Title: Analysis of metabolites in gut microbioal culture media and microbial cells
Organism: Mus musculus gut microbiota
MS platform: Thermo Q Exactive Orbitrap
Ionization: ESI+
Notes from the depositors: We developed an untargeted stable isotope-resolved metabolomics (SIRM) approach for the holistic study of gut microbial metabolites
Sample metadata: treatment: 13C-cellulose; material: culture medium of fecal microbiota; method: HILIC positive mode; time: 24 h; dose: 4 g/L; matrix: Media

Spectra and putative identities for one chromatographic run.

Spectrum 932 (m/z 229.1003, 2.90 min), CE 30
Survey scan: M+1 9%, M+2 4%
229.0995/8 "C10H17N2O2S+ precursor", 211.1075/19, 182.1004/11, 181.0969/100 "C9H13N2O2+ (loss of CH4S)", 169.0970/5 "C8H13N2O2+ (loss of C2H4S)", 141.1021/8 "C7H13N2O+ (loss of C3H4OS)"
ID: C10H17N2O2S+; most likely C10H16N2O2S as [M+H]+. No structure assigned.
Ranked candidates for C10H16N2O2S [M+H]+: cyclo(methionylpropyl), CSCCC1NC(=O)C2CCCN2C1=O 0.31 | something else 0.69

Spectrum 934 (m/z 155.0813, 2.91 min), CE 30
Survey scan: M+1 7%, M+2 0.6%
155.0813/100 "C7H11N2O2+ precursor", 153.1020/3, 138.0907/1, 137.0708/3 "C7H9N2O+ (loss of H2O)", 136.0867/1, 136.0757/3, 127.1230/4, 127.0864/9 "C6H11N2O+ (loss of CO)", 125.0710/3 "C6H9N2O+ (loss of CH2O)", 115.0867/6, 112.0871/2, 99.0921/2 "C5H11N2+ (loss of C2O2)", 98.0604/3 "C5H8NO+ (loss of C2H3NO)", 95.0608/5 "C5H7N2+ (loss of C2H4O2)", 86.0969/1, 85.0765/1 "C4H9N2+ (loss of C3H2O2)", 84.0813/1 "C5H10N+ (loss of C2HNO2)", 83.0496/1 "C5H7O+ (loss of C2H4N2O)", 82.0656/2 "C5H8N+ (loss of C2H3NO2)", 72.0814/1 "C4H10N+ (loss of C3HNO2)", 70.0658/9 "C4H8N+ (loss of C3H3NO2)", 58.0660/16 "C3H8N+ (loss of C4H3NO2)"
ID: Ion formula C7H11N2O2+; adduct and structure open.

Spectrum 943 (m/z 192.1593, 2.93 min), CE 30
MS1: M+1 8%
192.1592/100 "C9H22NO3+ precursor", 175.1520/6, 174.1487/55 "C9H20NO2+ (loss of H2O)", 156.1382/11 "C9H18NO+ (loss of 2 H2O)", 116.1072/5 "C6H14NO+ (loss of C3H8O2)", 98.0968/8 "C6H12N+ (loss of C3H10O3)"
ID: Neutral formula C9H21NO3 ([M+H]+); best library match Triisopropanolamine, SMILES CC(O)CN(CC(C)O)CC(C)O.

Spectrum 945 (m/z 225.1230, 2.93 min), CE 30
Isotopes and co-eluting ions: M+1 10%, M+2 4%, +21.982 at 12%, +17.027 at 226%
225.1226/14 "C11H17N2O3+ precursor", 209.0918/100 "C10H13N2O3+ (loss of CH4)", 207.0570/4, 197.1282/29 "C10H17N2O2+ (loss of CO)", 181.0969/30 "C9H13N2O2+ (loss of C2H4O)", 165.0545/7 "C9H9O3+ (loss of C2H8N2)", 149.0232/4, 141.0656/4 "C6H9N2O2+ (loss of C5H8O)", 129.0659/8 "C5H9N2O2+ (loss of C6H8O)", 86.0969/71 "C5H12N+", 84.0449/30 "C4H6NO+", 70.0658/29 "C4H8N+"
ID: Ion formula C11H17N2O3+; adduct and structure open.

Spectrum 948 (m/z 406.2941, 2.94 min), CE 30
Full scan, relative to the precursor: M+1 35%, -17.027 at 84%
372.2612/34, 371.2575/100 "C24H35O3+ (loss of H2O + NH3)", 355.2634/12, 354.2505/10, 353.2470/34 "C24H33O2+ (loss of 2 H2O + NH3)", 335.2362/11 "C24H31O+ (loss of H9NO3)", 326.2558/30, 325.2520/93 "C23H33O+ (loss of CH7NO3)", 307.2415/8 "C23H31+ (loss of CH9NO4)", 225.1232/18, 147.1170/14 "C11H15+", 132.1020/14, 121.0648/15 "C8H9O+", 120.0809/11, 109.1014/8 "C8H13+", 106.0736/10, 105.0702/33 "C8H9+", 95.0860/11 "C7H11+", 86.0969/13, 74.0971/16, 72.0814/8, 70.0658/11
ID: C24H40NO4+; most likely C24H36O4 as [M+NH4]+. No structure assigned.
Ranked candidates for C24H36O4 [M+NH4]+: 3,12-Diketocholanic acid, CC(CCC(=O)O)C1CCC2C3CCC4CC(=O)CCC4(C)C3CC(=O)C12C 0.24 | 3,7-Diketocholanic acid, CC(CCC(=O)O)C1CCC2C3C(=O)CC4CC(=O)CCC4(C)C3CCC12C 0.04 | something else 0.72

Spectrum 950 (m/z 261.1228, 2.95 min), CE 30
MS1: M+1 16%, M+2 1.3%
261.1229/100 "C14H17N2O3+ precursor", 233.1281/13 "C13H17N2O2+ (loss of CO)", 215.1176/6, 155.0813/21 "C7H11N2O2+ (piece *C1N=C(O)C2CCCN2C1=O)", 154.0734/4, 147.0439/6 "C9H7O2+", 137.0789/7, 136.0756/89 "C8H10NO+ tyrosine immonium", 107.0493/23 "C7H7O+ hydroxybenzyl", 98.0604/7 "C5H8NO+", 71.0692/4, 70.0658/99 "C4H8N+ pyrrolinium (proline/pyrrolidine immonium)"
ID: C14H16N2O3, seen as [M+H]+. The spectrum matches cyclo(tyrosyl-prolyl), O=C1C(Cc2ccc(O)cc2)N=C(O)C2CCCN12 (MSI level 2).

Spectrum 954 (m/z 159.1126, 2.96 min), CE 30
159.1127/17 "C7H15N2O2+ precursor", 157.0969/15, 141.0003/15, 140.0704/6, 125.0709/21 "C6H9N2O+ (loss of CH6O)", 116.0901/8, 116.0707/8 "C5H10NO2+ (loss of C2H5N)", 115.0867/100 "C5H11N2O+ (loss of C2H4O)", 114.0915/12 "C6H12NO+ (loss of CH3NO)", 114.0374/7, 113.1075/24 "C6H13N2+ (loss of CH2O2)", 112.0759/13 "C6H10NO+ (loss of CH5NO)", 100.0760/13 "C5H10NO+ (loss of C2H5NO)", 98.0967/6 "C6H12N+ (loss of CH3NO2)", 98.0604/8 "C5H8NO+ (loss of C2H7NO)", 95.0495/11 "C6H7O+ (loss of CH8N2O)", 89.1078/12 "C4H13N2+ (loss of C3H2O2)", 84.0813/12 "C5H10N+ (loss of C2H5NO2)", 82.0531/10, 72.0815/32 "C4H10N+ (loss of C3H5NO2)", 70.0658/21 "C4H8N+ (loss of C3H7NO2)", 53.0395/7 "C4H5+"
ID: C7H15N2O2+; most likely C7H14N2O2 as [M+H]+. No structure assigned.

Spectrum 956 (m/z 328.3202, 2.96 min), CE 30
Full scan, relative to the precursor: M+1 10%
312.3255/20, 311.3130/23, 310.3098/100 "C20H40NO+ (loss of H2O)", 292.2989/12 "C20H38N+ (loss of 2 H2O)", 284.1388/13, 280.2993/18 "C19H38N+ (loss of CH4O2)", 133.1229/7 "C7H17O2+", 130.0651/22, 123.0792/12, 116.0707/51 "C5H10NO2+", 109.1014/7 "C8H13+", 95.0859/13 "C7H11+", 87.0904/7, 86.0969/14 "C5H12N+", 81.0705/12 "C6H9+", 74.0971/12 "C4H12N+", 72.0815/9 "C4H10N+", 70.0658/18 "C4H8N+", 67.0550/7 "C5H7+", 60.0453/33 "C2H6NO+", 57.0707/7 "C4H9+", 56.0504/7 "C3H6N+"
ID: C20H42NO2+; most likely C20H41NO2 as [M+H]+. No structure assigned.

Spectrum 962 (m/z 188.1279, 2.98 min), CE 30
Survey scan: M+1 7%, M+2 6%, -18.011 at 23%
188.1277/22 "C9H18NO3+ precursor", 186.0963/22, 170.0632/20, 159.1125/9, 144.1018/18 "C7H14NO2+ (loss of C2H4O)", 142.1225/13 "C8H16NO+ (loss of CH2O2)", 139.0865/19, 130.0862/100 "C6H12NO2+ (loss of C3H6O)", 126.0550/12 "C6H8NO2+ (loss of C3H10O)", 123.1168/9, 123.0792/24, 114.0915/18 "C6H12NO+ (loss of C3H6O2)", 112.0759/23 "C6H10NO+ (loss of C3H8O2)", 100.0760/18 "C5H10NO+ (loss of C4H8O2)", 88.0398/9 "C3H6NO2+", 86.0969/15 "C5H12N+", 84.0813/18 "C5H10N+", 84.0449/9 "C4H6NO+", 72.0815/39 "C4H10N+", 71.0692/11, 70.0659/36 "C4H8N+", 58.0660/48 "C3H8N+"
ID: Ion formula C9H18NO3+; adduct and structure open.

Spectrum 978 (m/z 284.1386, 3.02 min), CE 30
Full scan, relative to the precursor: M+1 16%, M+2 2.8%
284.1388/10 "C16H18N3O2+ precursor", 282.2787/5, 267.2538/7, 170.0599/9 "C11H8NO+", 132.0807/6 "C9H10N+", 131.0685/10, 130.0651/100 "C9H8N+", 117.1282/4, 116.0708/8, 110.0715/5, 102.1093/6, 87.0905/4, 70.0659/4
ID: Formula C16H17N3O2, ion [M+H]+. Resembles cyclo(L-Trp-L-Pro) (O=C1NC(Cc2c[nH]c3ccccc23)C(=O)N2CCCC12) but not peak for peak; possibly an isomer.

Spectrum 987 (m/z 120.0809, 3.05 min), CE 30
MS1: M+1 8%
120.0809/100 "C8H10N+ precursor", 118.1228/2, 118.0864/4, 118.0652/2, 118.0323/1, 104.0580/1, 103.0545/13 "C8H7+ (loss of NH3)", 101.0601/4, 100.1124/1, 100.0760/1, 93.0703/5 "C7H9+ (loss of HCN)", 91.0547/2 "C7H7+ (loss of CH3N)", 83.0496/1, 73.0848/1, 72.0815/10, 58.0659/1, 56.0504/1 "C3H6N+ (loss of C5H4)", 55.0551/2 "C4H7+ (loss of C4H3N)"
ID: Ion formula C8H10N+; adduct and structure open. May be an in-source fragment.

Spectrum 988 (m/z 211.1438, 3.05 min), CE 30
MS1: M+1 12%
211.1438/100 "C11H19N2O2+ precursor", 209.1279/2, 209.1029/6, 195.0762/11, 183.1490/10 "C10H19N2O+ (loss of CO)", 181.1082/2, 169.0969/6 "C8H13N2O2+ (loss of C3H6)", 155.1541/2 "C9H19N2+ (loss of C2O2)", 153.0657/3 "C7H9N2O2+ (loss of C4H10)", 141.1021/16 "C7H13N2O+ (loss of C4H6O)", 138.1276/2 "C9H16N+ (loss of C2H3NO2)", 125.0709/2 "C6H9N2O+ (loss of C5H10O)", 124.0756/2 "C7H10NO+ (loss of C4H9NO)", 123.0111/2, 114.0915/2 "C6H12NO+ (loss of C5H7NO)", 113.1074/2 "C6H13N2+ (loss of C5H6O2)", 113.0346/2 "C4H5N2O2+ (loss of C7H14)", 98.0604/3 "C5H8NO+", 90.0918/4 "C4H12NO+", 86.0969/21 "C5H12N+", 72.0815/2 "C4H10N+", 70.0658/24 "C4H8N+"
ID: C11H19N2O2+; most likely C11H18N2O2 as [M+H]+. No structure assigned.

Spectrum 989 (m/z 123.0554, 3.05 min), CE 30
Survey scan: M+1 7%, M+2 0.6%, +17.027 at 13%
123.0553/100 "C6H7N2O+ precursor", 121.0842/4, 107.0607/1, 105.0371/3, 96.0811/1, 96.0448/2 "C5H6NO+ (loss of HCN)", 95.0608/10 "C5H7N2+ (loss of CO)", 82.0656/1, 82.0531/1, 81.0705/1, 81.0453/16 "C4H5N2+ (loss of C2H2O)", 80.0501/5 "C5H6N+ (loss of HNCO)", 76.0948/2, 62.9906/1
ID: C6H7N2O+; most likely C6H6N2O as [M+H]+. No structure assigned.

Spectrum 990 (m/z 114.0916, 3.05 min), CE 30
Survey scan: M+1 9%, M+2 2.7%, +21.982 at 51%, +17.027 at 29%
114.0915/100 "C6H12NO+ precursor", 112.0758/5, 98.0968/4, 98.0604/7 "C5H8NO+ (loss of CH4)", 97.0651/5 "C6H9O+ (loss of NH3)", 96.0811/22 "C6H10N+ (loss of H2O)", 95.0607/5, 87.0445/3, 86.0605/6 "C4H8NO+ (loss of C2H4)", 85.0769/2, 84.0813/3 "C5H10N+ (loss of CH2O)", 79.0548/4 "C6H7+ (loss of H2O + NH3)", 74.0971/2, 72.0815/36 "C4H10N+ (loss of C2H2O)", 72.0450/3 "C3H6NO+ (loss of C3H6)", 70.0658/46 "C4H8N+ (loss of C2H4O)", 69.0706/5 "C5H9+ (loss of CH3NO)", 68.0502/7 "C4H6N+ (loss of C2H6O)", 58.0660/5 "C3H8N+ (loss of C3H4O)", 56.0503/2 "C3H6N+ (loss of C3H6O)", 55.0551/6 "C4H7+ (loss of C2H5NO)", 55.0187/3 "C3H3O+ (loss of C3H9N)"
ID: Ion formula C6H12NO+; adduct and structure open.

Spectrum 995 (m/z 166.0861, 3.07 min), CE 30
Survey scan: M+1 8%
166.0862/9 "C9H12NO2+ precursor", 139.0977/6, 131.0491/4 "C9H7O+ (loss of H2O + NH3)", 121.0842/9, 120.0809/100 "C8H10N+ (loss of CH2O2)"
ID: [M+H]+, C9H11NO2, NC(Cc1ccccc1)C(=O)O, Phenylalanine [level 2]

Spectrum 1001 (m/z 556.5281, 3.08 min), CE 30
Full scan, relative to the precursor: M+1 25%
539.5222/45, 538.5182/100 "C34H68NO3+ (loss of H2O)", 521.5121/24, 520.5072/36 "C34H66NO2+ (loss of 2 H2O)", 285.2976/15, 284.2943/85 "C18H38NO+", 270.2788/23 "C17H36NO+", 266.2839/50 "C18H36N+", 254.2477/20 "C16H32NO+", 252.2679/18 "C17H34N+", 166.0862/52, 132.1019/27 "C6H14NO2+", 120.0809/23 "C8H10N+", 109.1014/20 "C8H13+", 97.1016/17 "C7H13+", 95.0859/30 "C7H11+", 86.0971/20 "C5H12N+", 83.0861/18 "C6H11+", 81.0705/25 "C6H9+", 69.0706/17 "C5H9+", 60.0452/53 "C2H6NO+", 57.0707/16 "C4H9+"
ID: C34H70NO4+; most likely C34H69NO4 as [M+H]+. No structure assigned. Likely class: Sphingolipids.

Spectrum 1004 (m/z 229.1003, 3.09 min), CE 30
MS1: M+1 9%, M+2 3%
229.0994/8 "C10H17N2O2S+ precursor", 211.1075/19, 182.1004/10, 181.0969/100 "C9H13N2O2+ (loss of CH4S)", 169.0970/6 "C8H13N2O2+ (loss of C2H4S)", 141.1021/7 "C7H13N2O+ (loss of C3H4OS)"
ID: C10H17N2O2S+; most likely C10H16N2O2S as [M+H]+. No structure assigned. Likely class: Carboxylic acids and derivatives.
Ranked candidates for C10H16N2O2S [M+H]+: cyclo(methionylpropyl), CSCCC1NC(=O)C2CCCN2C1=O 0.31 | something else 0.69

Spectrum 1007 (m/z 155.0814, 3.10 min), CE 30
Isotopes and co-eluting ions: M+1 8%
155.0813/100 "C7H11N2O2+ precursor", 153.1022/3, 137.0708/4 "C7H9N2O+ (loss of H2O)", 136.0756/3, 127.1230/5, 127.0865/9 "C6H11N2O+ (loss of CO)", 126.0914/3, 125.0710/3 "C6H9N2O+ (loss of CH2O)", 115.0867/4, 113.0711/1 "C5H9N2O+ (loss of C2H2O)", 112.0872/1, 112.0759/1 "C6H10NO+ (loss of HNCO)", 110.0715/1, 99.0920/2 "C5H11N2+ (loss of C2O2)", 98.0604/3 "C5H8NO+ (loss of C2H3NO)", 95.0608/5 "C5H7N2+ (loss of C2H4O2)", 86.0969/2, 85.0765/2 "C4H9N2+ (loss of C3H2O2)", 84.0813/2 "C5H10N+ (loss of C2HNO2)", 82.0657/2 "C5H8N+ (loss of C2H3NO2)", 70.0658/8 "C4H8N+ (loss of C3H3NO2)", 58.0660/15 "C3H8N+ (loss of C4H3NO2)"
ID: Ion formula C7H11N2O2+; adduct and structure open.

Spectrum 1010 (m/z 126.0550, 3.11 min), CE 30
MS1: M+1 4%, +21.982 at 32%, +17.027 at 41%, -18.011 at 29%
126.0550/63 "C6H8NO2+ precursor", 124.0870/16, 124.0757/55, 124.0587/13, 124.0394/7, 110.0602/5, 109.0762/11, 109.0479/7, 108.0446/100 "C6H6NO+ (loss of H2O)", 107.0606/13, 99.0919/5, 98.0604/11 "C5H8NO+ (loss of CO)", 97.0764/9, 86.0606/5, 84.0813/19, 84.0449/6 "C4H6NO+ (loss of C2H2O)", 83.0609/6, 82.0657/31 "C5H8N+ (loss of CO2)", 81.0704/5, 80.0501/11 "C5H6N+ (loss of CH2O2)", 70.0658/11 "C4H8N+ (loss of C2O2)", 56.0503/4 "C3H6N+ (loss of C3H2O2)"
ID: Ion formula C6H8NO2+; adduct and structure open. May be an in-source fragment.

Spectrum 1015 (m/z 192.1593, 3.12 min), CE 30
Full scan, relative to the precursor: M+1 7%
192.1592/100 "C9H22NO3+ precursor", 175.1520/5, 174.1487/54 "C9H20NO2+ (loss of H2O)", 156.1382/11 "C9H18NO+ (loss of 2 H2O)", 116.1071/5 "C6H14NO+ (loss of C3H8O2)", 98.0967/7 "C6H12N+ (loss of C3H10O3)", 59.0500/2 "C3H7O+"
ID: Neutral formula C9H21NO3 ([M+H]+); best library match Triisopropanolamine, SMILES CC(O)CN(CC(C)O)CC(C)O. A positional isomer or stereoisomer could give the same spectrum.
